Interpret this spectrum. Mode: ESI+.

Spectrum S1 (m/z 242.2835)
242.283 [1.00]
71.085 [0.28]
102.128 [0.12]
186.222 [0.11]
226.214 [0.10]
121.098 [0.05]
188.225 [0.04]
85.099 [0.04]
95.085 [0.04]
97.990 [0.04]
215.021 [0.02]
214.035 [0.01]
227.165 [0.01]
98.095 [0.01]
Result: Ion formula C16H36N+; adduct and structure open. Class: Organonitrogen compounds. Retention 16.7 min.
Peak formulas, by exact mass: 242.283 C16H36N+ precursor; 186.222 C12H28N+ loss of C4H8; 102.128 C6H16N+; 71.085 C5H11+

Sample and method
Organism: Homo sapiens
Instrument: 6540 Q-TOF LC/MS
Treatment: anti-CD3/CD28 antibodies
Material: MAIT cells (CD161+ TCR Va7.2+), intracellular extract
Time: 16 h
Title: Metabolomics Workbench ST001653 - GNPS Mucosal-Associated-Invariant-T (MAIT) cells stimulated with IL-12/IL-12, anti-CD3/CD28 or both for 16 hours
